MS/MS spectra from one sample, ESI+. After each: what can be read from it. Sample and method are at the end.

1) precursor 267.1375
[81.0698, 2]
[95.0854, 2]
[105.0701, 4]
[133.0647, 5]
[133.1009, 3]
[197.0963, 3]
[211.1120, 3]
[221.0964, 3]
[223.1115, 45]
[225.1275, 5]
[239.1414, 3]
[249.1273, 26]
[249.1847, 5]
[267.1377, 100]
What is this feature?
Composition C18H19O2+; not identified further. Retention time: 12.6 min.
Annotated peaks: 81.0698 C6H9+ | 95.0854 C7H11+ | 105.0701 C8H9+ | 133.0647 C9H9O+ | 133.1009 C10H13+ | 197.0963 C14H13O+ loss of C4H6O | 211.1120 C15H15O+ loss of C3H4O | 221.0964 C16H13O+ loss of C2H6O | 223.1115 C16H15O+ loss of C2H4O | 225.1275 C16H17O+ loss of C2H2O | 249.1273 C18H17O+ loss of H2O | 267.1377 C18H19O2+ precursor

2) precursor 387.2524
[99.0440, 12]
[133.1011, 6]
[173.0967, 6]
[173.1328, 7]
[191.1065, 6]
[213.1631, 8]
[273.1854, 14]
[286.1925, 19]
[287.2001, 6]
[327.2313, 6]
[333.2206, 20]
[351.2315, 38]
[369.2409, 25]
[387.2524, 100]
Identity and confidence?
Composition C24H35O4+; not identified further. Likely class: Steroids and steroid derivatives. Retention time: 12.7 min.
Annotated peaks: 99.0440 C5H7O2+ | 133.1011 C10H13+ | 173.0967 C12H13O+ | 173.1328 C13H17+ | 191.1065 C12H15O2+ | 213.1631 C16H21+ | 273.1854 C18H25O2+ | 286.1925 C19H26O2+• | 287.2001 C19H27O2+ | 327.2313 C22H31O2+ loss of C2H4O2 | 333.2206 C24H29O+ loss of 3 H2O | 351.2315 C24H31O2+ loss of 2 H2O | 387.2524 C24H35O4+ precursor

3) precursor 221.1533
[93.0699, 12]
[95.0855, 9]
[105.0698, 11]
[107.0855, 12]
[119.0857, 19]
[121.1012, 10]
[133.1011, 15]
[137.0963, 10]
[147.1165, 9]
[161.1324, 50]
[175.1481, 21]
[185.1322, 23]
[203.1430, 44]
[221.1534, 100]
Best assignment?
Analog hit: Walleminone | C=C1CC(O)C(O)C(C)C(=O)CC2C1CC2(C)C | [M+H-H2O]+ | delta -14.0157 | -CH2. 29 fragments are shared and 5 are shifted. Ion formula C14H21O2+. The formula is firmer than the structure. Retention time: 12.7 min.
Annotated peaks: 93.0699 C7H9+ | 95.0855 C7H11+ | 105.0698 C8H9+ | 107.0855 C8H11+ | 119.0857 C9H11+ | 121.1012 C9H13+ | 133.1011 C10H13+ loss of C4H8O2 | 137.0963 C9H13O+ loss of C5H8O | 147.1165 C11H15+ loss of C3H6O2 | 161.1324 C12H17+ loss of C2H4O2 | 175.1481 C13H19+ loss of CH2O2 | 185.1322 C14H17+ loss of 2 H2O | 203.1430 C14H19O+ loss of H2O | 221.1534 C14H21O2+ precursor

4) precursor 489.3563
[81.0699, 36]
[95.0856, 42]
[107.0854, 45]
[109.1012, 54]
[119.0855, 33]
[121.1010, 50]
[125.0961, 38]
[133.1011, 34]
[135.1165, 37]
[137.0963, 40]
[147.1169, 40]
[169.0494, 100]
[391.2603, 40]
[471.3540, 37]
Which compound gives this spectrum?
Composition C30H49O5+; not identified further. Retention time: 12.7 min.
Annotated peaks: 81.0699 C6H9+ | 95.0856 C7H11+ | 107.0854 C8H11+ | 109.1012 C8H13+ | 119.0855 C9H11+ | 121.1010 C9H13+ | 125.0961 C8H13O+ | 133.1011 C10H13+ | 135.1165 C10H15+ | 137.0963 C9H13O+ | 147.1169 C11H15+ | 169.0494 C8H9O4+

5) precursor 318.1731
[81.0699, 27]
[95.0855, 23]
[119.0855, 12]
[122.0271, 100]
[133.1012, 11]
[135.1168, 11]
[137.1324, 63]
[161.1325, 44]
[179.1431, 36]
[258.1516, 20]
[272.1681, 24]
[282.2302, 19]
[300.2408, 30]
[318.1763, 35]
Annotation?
C15H28NO4S+; most likely C15H27NO4S as [M+H]+. No structure assigned. Likely class: Carboxylic acids and derivatives. Retention time: 12.7 min.
Annotated peaks: 81.0699 C6H9+ | 95.0855 C7H11+ | 119.0855 C9H11+ | 122.0271 C3H8NO2S+ | 133.1012 C10H13+ | 135.1168 C10H15+ | 137.1324 C10H17+ | 161.1325 C12H17+ | 179.1431 C12H19O+ | 258.1516 C13H24NO2S+ loss of C2H4O2 | 272.1681 C14H26NO2S+ loss of CH2O2 | 318.1763 C15H28NO4S+ precursor
Chance of each structure for C15H27NO4S [M+H]+: 16% CCCCCCC=CCC(CC(=O)O)SCC(N)C(=O)O (in silico) | 84% other

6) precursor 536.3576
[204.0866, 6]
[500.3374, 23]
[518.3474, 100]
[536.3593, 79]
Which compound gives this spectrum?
Ion formula probably C30H50NO7+. Retention time: 12.7 min.
Annotated peaks: 204.0866 C8H14NO5+ | 500.3374 C30H46NO5+ loss of 2 H2O | 518.3474 C30H48NO6+ loss of H2O | 536.3593 C30H50NO7+ precursor
Chance of each structure for C30H49NO7 [M+H]+: 7% Melearoride B, CCCC(O)CC1CCC(C)CCCCC(=O)N(C)C(Cc2ccc(OCC(O)C(C)(C)O)cc2)C(=O)O1 | 3% CNCCC(C)C(C)C(O)C1OC2CC3(O)C4=CC(=O)C5CC(O)C(O)CC5(C)C4CCC3(C)C2C1(C)O | 90% other

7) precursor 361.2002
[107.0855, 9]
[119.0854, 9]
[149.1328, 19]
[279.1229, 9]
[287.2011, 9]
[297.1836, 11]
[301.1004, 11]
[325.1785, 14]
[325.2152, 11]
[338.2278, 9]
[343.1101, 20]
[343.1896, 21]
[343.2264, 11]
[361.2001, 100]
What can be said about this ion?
Composition C21H29O5+; not identified further. Retention time: 12.7 min.
Annotated peaks: 107.0855 C8H11+ | 119.0854 C9H11+ | 149.1328 C11H17+ | 279.1229 C15H19O5+ loss of C6H10 | 287.2011 C19H27O2+ loss of C2H2O3 | 343.1896 C21H27O4+ loss of H2O | 361.2001 C21H29O5+ precursor

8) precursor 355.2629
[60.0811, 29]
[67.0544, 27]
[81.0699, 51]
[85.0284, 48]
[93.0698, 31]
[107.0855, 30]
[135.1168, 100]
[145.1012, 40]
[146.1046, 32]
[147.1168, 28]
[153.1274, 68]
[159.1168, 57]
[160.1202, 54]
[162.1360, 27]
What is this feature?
Composition C24H35O2+; not identified further. Likely class: Steroids and steroid derivatives. Retention time: 12.7 min.
Annotated peaks: 67.0544 C5H7+ | 81.0699 C6H9+ | 85.0284 C4H5O2+ | 93.0698 C7H9+ | 107.0855 C8H11+ | 135.1168 C10H15+ | 145.1012 C11H13+ | 147.1168 C11H15+ | 153.1274 C10H17O+ | 159.1168 C12H15+

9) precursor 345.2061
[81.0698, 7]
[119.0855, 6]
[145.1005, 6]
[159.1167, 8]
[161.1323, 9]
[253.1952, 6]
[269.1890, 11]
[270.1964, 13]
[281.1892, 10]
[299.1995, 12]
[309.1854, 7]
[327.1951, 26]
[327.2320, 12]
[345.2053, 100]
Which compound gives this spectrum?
Composition C21H29O4+; not identified further. Retention time: 12.8 min.
Annotated peaks: 81.0698 C6H9+ | 119.0855 C9H11+ | 145.1005 C11H13+ | 159.1167 C12H15+ | 161.1323 C12H17+ | 253.1952 C19H25+ loss of C2H4O4 | 269.1890 C19H25O+ loss of C2H4O3 | 281.1892 C20H25O+ loss of CH2O2 + H2O | 299.1995 C20H27O2+ loss of CH2O2 | 309.1854 C21H25O2+ loss of 2 H2O | 327.1951 C21H27O3+ loss of H2O | 345.2053 C21H29O4+ precursor
Chance of each structure: 7% CC12CCC(=O)C=C1CCC1C2C(O)CC2(C)C(C(O)C(=O)O)CCC12 as [M+H-H2O]+ | 5% CC12CCC(=O)C=C1C=CC1C2CCC2(C)C(C(=O)C(O)O)CCC12 as [M+H]+ | 5% CC12CCC(O)CC1CCC1C2C(=O)CC2(C)C1CCC2(O)C(O)C(=O)O as [M+H-2H2O]+ | 83% other

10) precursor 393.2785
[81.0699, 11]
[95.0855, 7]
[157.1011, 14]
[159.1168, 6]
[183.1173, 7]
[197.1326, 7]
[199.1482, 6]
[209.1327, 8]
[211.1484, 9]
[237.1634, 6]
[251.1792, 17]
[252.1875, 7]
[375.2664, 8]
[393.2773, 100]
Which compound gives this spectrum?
Composition C27H37O2+; not identified further. Retention time: 12.8 min.
Annotated peaks: 81.0699 C6H9+ | 95.0855 C7H11+ | 157.1011 C12H13+ | 159.1168 C12H15+ | 183.1173 C14H15+ | 197.1326 C15H17+ | 199.1482 C15H19+ | 209.1327 C16H17+ | 211.1484 C16H19+ | 237.1634 C18H21+ | 251.1792 C19H23+ | 252.1875 C19H24+• | 393.2773 C27H37O2+ precursor

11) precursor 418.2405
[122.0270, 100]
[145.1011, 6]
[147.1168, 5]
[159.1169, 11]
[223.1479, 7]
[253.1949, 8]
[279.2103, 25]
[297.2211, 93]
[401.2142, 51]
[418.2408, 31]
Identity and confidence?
Composition C24H36NO3S+; not identified further. Retention time: 12.8 min.
Annotated peaks: 122.0270 C3H8NO2S+ | 145.1011 C11H13+ | 147.1168 C11H15+ | 159.1169 C12H15+ | 223.1479 C17H19+ | 253.1949 C19H25+ | 279.2103 C21H27+ | 297.2211 C21H29O+ | 401.2142 C24H33O3S+ loss of NH3 | 418.2408 C24H36NO3S+ precursor

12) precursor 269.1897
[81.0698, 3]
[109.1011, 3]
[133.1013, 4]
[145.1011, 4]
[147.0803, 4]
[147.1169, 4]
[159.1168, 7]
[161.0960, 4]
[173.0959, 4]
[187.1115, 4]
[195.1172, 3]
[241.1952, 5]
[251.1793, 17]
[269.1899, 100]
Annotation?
Level 3: related to the [M+H-H2O]+ ion of Dehydroepiandrosterone, CC12CCC3C(CC=C4CC(O)CCC43C)C1CCC2=O, with -H2 (-2.0157 Da). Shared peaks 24, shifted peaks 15. That gives C19H25O+. The formula is firmer than the structure. Retention time: 12.8 min.
Annotated peaks: 81.0698 C6H9+ | 109.1011 C8H13+ | 133.1013 C10H13+ | 145.1011 C11H13+ | 147.0803 C10H11O+ | 147.1169 C11H15+ | 159.1168 C12H15+ | 161.0960 C11H13O+ | 173.0959 C12H13O+ loss of C7H12 | 187.1115 C13H15O+ loss of C6H10 | 195.1172 C15H15+ loss of C4H10O | 241.1952 C18H25+ loss of CO | 251.1793 C19H23+ loss of H2O | 269.1899 C19H25O+ precursor

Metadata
Source: Homo sapiens
Material: meconium
Method: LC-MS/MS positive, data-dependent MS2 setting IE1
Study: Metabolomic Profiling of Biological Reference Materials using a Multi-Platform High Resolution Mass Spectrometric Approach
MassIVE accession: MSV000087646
